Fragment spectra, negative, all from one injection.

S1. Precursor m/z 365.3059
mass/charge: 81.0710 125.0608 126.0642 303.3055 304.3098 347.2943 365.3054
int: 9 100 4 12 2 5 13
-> Ion formula C23H41O3-; adduct and structure open. CE 27.5.
Fragment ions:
81.0710 C6H9-
125.0608 C7H9O2-
365.3054 precursor

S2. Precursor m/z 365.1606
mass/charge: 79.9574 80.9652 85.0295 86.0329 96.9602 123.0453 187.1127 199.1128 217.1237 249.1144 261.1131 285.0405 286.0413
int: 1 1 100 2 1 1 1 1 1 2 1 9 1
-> Ion formula C19H25O7-; adduct and structure open. Likely class: Prenol lipids. CE 27.5.
Fragment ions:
85.0295 C4H5O2-

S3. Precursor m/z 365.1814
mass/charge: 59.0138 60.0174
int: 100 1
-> Ion formula C16H29O9-; adduct and structure open. CE 27.5.
Fragment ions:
59.0138 C2H3O2-

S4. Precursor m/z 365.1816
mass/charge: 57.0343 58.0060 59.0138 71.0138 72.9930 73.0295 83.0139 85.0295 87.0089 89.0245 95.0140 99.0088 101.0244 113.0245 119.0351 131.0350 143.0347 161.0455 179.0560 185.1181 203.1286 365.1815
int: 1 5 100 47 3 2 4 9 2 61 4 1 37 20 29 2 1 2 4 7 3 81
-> Ion formula C16H29O9-; adduct and structure open. Likely class: Fatty Acyls. CE 27.5.
Fragment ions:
59.0138 C2H3O2-
71.0138 C3H3O2-
85.0295 C4H5O2-
89.0245 C3H5O3-
95.0140 C5H3O2-
101.0244 C4H5O3-
113.0245 C5H5O3-
119.0351 C4H7O4-
185.1181 C10H17O3-
365.1815 precursor

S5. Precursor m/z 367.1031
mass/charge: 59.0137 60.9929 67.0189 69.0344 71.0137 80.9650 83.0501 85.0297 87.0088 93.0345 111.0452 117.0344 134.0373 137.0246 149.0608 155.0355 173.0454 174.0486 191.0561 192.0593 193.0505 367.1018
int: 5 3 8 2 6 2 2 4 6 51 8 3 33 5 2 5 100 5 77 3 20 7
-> Ion formula C17H19O9-; adduct and structure open. Likely class: Organooxygen compounds. CE 27.5.
Fragment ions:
59.0137 C2H3O2-
67.0189 C4H3O-
71.0137 C3H3O2-
85.0297 C4H5O2-
87.0088 C3H3O3-
93.0345 C6H5O-
111.0452 C6H7O2-
134.0373 C8H6O2-•
137.0246 C7H5O3-
155.0355 C7H7O4-
173.0454 C7H9O5-
191.0561 C7H11O6-
193.0505 C10H9O4-
367.1018 precursor

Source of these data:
Organism listed for the study: Helianthus annuus
Acquired on: Q Exactive
Dataset: Reference metabolome of Helianthus annuus, several tissues, redundant spectra removed
